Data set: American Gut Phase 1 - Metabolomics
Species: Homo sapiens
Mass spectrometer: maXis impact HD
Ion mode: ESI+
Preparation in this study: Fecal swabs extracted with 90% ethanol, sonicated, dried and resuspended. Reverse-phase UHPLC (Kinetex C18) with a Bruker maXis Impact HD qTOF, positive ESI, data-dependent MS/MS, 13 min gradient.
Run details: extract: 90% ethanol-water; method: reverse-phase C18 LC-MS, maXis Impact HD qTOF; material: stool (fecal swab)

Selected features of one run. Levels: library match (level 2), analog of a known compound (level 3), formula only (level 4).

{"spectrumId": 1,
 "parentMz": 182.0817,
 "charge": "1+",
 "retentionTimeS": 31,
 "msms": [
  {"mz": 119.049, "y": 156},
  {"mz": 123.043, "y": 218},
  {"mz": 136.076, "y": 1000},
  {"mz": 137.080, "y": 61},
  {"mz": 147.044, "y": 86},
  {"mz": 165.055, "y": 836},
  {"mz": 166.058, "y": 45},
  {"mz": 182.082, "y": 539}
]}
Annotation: [M+H]+, C9H11NO3, NC(Cc1ccc(O)cc1)C(=O)O, Tyrosine [level 2].
Fragment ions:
- 182.082 C9H12NO3+ (precursor)
- 165.055 C9H9O3+ loss of NH3
- 147.044 C9H7O2+ loss of H2O + NH3
- 136.076 C8H10NO+ loss of CH2O2
- 123.043 C7H7O2+ loss of C2H5NO
- 119.049 C8H7O+ loss of CH5NO2

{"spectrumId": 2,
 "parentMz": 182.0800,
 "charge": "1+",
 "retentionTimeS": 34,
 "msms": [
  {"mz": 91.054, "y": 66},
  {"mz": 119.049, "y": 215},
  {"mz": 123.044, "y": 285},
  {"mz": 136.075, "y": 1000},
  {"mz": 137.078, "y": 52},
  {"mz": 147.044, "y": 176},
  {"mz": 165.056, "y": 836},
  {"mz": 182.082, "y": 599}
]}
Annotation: Level 2: Tyrosine | C9H11NO3 | [M+H]+ | NC(Cc1ccc(O)cc1)C(=O)O.
Fragment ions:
- 182.082 C9H12NO3+ (precursor)
- 147.044 C9H7O2+ loss of H2O + NH3
- 136.075 C8H10NO+ loss of CH2O2
- 123.044 C7H7O2+ loss of C2H5NO
- 119.049 C8H7O+ loss of CH5NO2
- 91.054 C7H7+ loss of C2H5NO3

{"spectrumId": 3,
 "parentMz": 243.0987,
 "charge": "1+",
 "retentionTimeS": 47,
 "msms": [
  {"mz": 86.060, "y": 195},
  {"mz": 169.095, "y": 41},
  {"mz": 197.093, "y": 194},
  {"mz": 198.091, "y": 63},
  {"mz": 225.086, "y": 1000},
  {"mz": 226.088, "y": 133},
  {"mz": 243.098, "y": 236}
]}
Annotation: Likely formula C10H14N2O5 ([M+H]+, ion C10H15N2O5+).
Possible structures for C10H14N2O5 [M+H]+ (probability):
- O=C(O)CCC1NC(=O)C2CC(O)CN2C1=O (in silico) 21%
- other 79%
Fragment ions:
- 243.098 C10H15N2O5+ (precursor)
- 225.086 C10H13N2O4+ loss of H2O
- 197.093 C9H13N2O3+ loss of CH2O2
- 86.060 C4H8NO+

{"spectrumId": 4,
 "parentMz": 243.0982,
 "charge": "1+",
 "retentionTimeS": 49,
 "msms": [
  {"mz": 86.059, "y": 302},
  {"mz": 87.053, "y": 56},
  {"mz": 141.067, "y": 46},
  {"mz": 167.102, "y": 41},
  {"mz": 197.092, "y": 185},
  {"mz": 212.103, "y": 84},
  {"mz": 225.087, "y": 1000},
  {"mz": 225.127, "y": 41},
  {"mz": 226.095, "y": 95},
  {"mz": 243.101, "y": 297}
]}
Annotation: Likely formula C10H14N2O5 ([M+H]+, ion C10H15N2O5+).
Possible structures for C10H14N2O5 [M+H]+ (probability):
- O=C(O)CCC1NC(=O)C2CC(O)CN2C1=O (in silico) 21%
- other 79%
Fragment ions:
- 225.087 C10H13N2O4+ loss of H2O
- 197.092 C9H13N2O3+ loss of CH2O2
- 86.059 C4H8NO+

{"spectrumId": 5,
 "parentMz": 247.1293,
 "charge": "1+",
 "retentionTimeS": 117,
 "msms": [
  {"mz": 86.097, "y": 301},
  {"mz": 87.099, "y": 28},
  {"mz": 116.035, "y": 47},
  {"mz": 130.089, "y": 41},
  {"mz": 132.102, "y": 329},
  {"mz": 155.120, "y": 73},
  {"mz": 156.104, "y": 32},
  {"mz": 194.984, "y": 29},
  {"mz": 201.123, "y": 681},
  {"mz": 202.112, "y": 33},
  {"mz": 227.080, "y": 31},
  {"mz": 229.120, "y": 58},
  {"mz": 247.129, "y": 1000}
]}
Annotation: Likely formula C10H18N2O5 ([M+H]+, ion C10H19N2O5+).
Possible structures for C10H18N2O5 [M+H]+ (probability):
- beta-Aspartylleucine, CC(C)CC(NC(=O)CC(N)C(=O)O)C(=O)O 17%
- beta-Asp-Ile, CCC(C)C(NC(=O)CC(N)C(=O)O)C(=O)O 11%
- Asp-Ile, CCC(C)C(NC(=O)C(N)CC(=O)O)C(=O)O 6%
- aspartylleucine, CC(C)CC(NC(=O)C(N)CC(=O)O)C(=O)O 4%
- other 62%
Fragment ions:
- 247.129 C10H19N2O5+ (precursor)
- 201.123 C9H17N2O3+ loss of CH2O2
- 132.102 C6H14NO2+
- 116.035 C4H6NO3+
- 86.097 C5H12N+

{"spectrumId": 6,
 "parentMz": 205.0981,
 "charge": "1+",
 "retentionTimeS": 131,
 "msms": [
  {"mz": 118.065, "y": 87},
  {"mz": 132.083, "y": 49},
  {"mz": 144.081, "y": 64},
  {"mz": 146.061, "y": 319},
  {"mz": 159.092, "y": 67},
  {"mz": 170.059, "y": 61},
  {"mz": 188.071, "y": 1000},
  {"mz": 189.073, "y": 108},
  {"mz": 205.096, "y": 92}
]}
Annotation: [M+H]+, C11H12N2O2, NC(Cc1c[nH]c2ccccc12)C(=O)O, Tryptophan [level 2] Ambiguous: O=C(O)CNCc1c[nH]c2ccccc12 fits too.
Fragment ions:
- 205.096 C11H13N2O2+ (precursor)
- 188.071 C11H10NO2+ loss of NH3
- 170.059 C11H8NO+ loss of H2O + NH3
- 159.092 C10H11N2+ loss of CH2O2
- 144.081 C10H10N+ loss of CH3NO2
- 118.065 C8H8N+ loss of C3H5NO2

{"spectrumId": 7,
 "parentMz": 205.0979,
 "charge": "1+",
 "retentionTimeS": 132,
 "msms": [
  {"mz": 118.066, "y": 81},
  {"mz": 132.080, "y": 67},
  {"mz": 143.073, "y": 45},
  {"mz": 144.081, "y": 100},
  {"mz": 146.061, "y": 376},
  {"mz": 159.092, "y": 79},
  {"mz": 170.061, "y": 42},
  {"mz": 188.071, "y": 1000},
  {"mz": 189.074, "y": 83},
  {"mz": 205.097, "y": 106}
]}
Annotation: Tryptophan, C11H12N2O2, [M+H]+, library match (level 2). SMILES NC(Cc1c[nH]c2ccccc12)C(=O)O Could also be O=C(O)CNCc1c[nH]c2ccccc12.
Fragment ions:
- 205.097 C11H13N2O2+ (precursor)
- 188.071 C11H10NO2+ loss of NH3
- 159.092 C10H11N2+ loss of CH2O2
- 146.061 C9H8NO+ loss of C2H5NO
- 144.081 C10H10N+ loss of CH3NO2
- 132.080 C9H10N+ loss of C2H3NO2
- 118.066 C8H8N+ loss of C3H5NO2

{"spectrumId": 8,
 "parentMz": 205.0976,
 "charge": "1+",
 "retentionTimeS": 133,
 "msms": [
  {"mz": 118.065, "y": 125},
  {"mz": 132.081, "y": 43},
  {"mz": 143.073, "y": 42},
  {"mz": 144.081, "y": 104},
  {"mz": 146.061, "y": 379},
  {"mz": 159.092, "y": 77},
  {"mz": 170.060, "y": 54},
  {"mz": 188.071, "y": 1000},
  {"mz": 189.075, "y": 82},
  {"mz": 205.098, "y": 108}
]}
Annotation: Putatively Tryptophan (C11H12N2O2, [M+H]+): NC(Cc1c[nH]c2ccccc12)C(=O)O The spectrum does not separate it from O=C(O)CNCc1c[nH]c2ccccc12.
Fragment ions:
- 205.098 C11H13N2O2+ (precursor)
- 188.071 C11H10NO2+ loss of NH3
- 170.060 C11H8NO+ loss of H2O + NH3
- 159.092 C10H11N2+ loss of CH2O2
- 146.061 C9H8NO+ loss of C2H5NO
- 144.081 C10H10N+ loss of CH3NO2
- 132.081 C9H10N+ loss of C2H3NO2
- 118.065 C8H8N+ loss of C3H5NO2

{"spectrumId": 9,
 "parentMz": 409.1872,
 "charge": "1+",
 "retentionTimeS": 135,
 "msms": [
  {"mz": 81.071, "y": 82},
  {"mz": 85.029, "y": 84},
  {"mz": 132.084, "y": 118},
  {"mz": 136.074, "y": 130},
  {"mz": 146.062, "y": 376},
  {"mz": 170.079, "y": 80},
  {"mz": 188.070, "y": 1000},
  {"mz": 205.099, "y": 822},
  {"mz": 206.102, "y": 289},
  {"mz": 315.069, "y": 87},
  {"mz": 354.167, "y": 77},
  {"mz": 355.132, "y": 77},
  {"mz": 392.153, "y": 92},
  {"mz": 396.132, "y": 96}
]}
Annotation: The ion is C22H25N4O4+.
Fragment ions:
- 188.070 C11H10NO2+
- 81.071 C6H9+

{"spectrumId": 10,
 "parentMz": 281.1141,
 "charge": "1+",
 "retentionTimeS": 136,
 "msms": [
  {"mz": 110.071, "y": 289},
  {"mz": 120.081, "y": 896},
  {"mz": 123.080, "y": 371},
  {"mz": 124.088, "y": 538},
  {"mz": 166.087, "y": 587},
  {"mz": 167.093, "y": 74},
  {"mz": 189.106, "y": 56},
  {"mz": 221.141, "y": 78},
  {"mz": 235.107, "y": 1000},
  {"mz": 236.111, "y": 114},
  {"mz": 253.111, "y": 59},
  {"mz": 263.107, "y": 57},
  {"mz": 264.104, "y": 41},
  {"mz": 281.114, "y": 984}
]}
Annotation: Likely formula C13H16N2O5 ([M+H]+, ion C13H17N2O5+).
Possible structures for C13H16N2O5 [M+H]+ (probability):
- beta-aspartyl-phenylalanine, NC(CC(=O)NC(Cc1ccccc1)C(=O)O)C(=O)O 11%
- Asp-Phe, NC(CC(=O)O)C(=O)NC(Cc1ccccc1)C(=O)O 4%
- other 85%
Fragment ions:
- 281.114 C13H17N2O5+ (precursor)
- 235.107 C12H15N2O3+ loss of CH2O2
- 123.080 C8H11O+
- 120.081 C8H10N+

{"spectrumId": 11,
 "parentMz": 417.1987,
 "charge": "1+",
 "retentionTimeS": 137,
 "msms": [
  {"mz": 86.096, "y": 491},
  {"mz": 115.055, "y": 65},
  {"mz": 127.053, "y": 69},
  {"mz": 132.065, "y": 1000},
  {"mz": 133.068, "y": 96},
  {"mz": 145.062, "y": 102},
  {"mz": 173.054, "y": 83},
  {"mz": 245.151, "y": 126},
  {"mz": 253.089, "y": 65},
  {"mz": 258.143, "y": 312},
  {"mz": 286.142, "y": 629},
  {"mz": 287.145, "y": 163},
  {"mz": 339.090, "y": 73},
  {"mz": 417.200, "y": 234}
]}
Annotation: Likely formula C17H28N4O8 ([M+H]+, ion C17H29N4O8+).
Possible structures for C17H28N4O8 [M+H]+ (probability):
- CCC(C)C(NC(=O)C(CC(=O)O)NC(=O)CN)C(=O)N1CC(O)CC1C(=O)O (in silico) 7%
- CC(C)CC(NC(=O)CNC(=O)C(N)CC(=O)O)C(=O)N1CC(O)CC1C(=O)O (in silico) 7%
- CCC(C)C(NC(=O)CNC(=O)C(N)CC(=O)O)C(=O)N1CC(O)CC1C(=O)O (in silico) 4%
- other 82%
Fragment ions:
- 417.200 C17H29N4O8+ (precursor)
- 258.143 C11H20N3O4+
- 245.151 C14H19N3O+•
- 173.054 C6H9N2O4+
- 132.065 C5H10NO3+
- 115.055 C9H7+
- 86.096 C5H12N+

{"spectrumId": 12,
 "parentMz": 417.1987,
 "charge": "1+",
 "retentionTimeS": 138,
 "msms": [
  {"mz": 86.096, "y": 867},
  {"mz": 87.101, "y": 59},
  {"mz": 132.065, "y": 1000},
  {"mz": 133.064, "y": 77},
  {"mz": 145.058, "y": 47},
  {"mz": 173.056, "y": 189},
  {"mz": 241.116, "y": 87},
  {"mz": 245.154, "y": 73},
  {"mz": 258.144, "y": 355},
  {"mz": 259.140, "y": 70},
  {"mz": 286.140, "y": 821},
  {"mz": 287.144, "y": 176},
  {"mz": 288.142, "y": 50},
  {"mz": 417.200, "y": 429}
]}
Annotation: Likely formula C17H28N4O8 ([M+H]+, ion C17H29N4O8+).
Possible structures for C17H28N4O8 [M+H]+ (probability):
- CCC(C)C(NC(=O)C(CC(=O)O)NC(=O)CN)C(=O)N1CC(O)CC1C(=O)O (in silico) 7%
- CC(C)CC(NC(=O)CNC(=O)C(N)CC(=O)O)C(=O)N1CC(O)CC1C(=O)O (in silico) 7%
- CCC(C)C(NC(=O)CNC(=O)C(N)CC(=O)O)C(=O)N1CC(O)CC1C(=O)O (in silico) 4%
- other 82%
Fragment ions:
- 417.200 C17H29N4O8+ (precursor)
- 259.140 C10H19N4O4+
- 258.144 C11H20N3O4+
- 173.056 C6H9N2O4+
- 133.064 C9H9O+
- 132.065 C5H10NO3+
- 86.096 C5H12N+
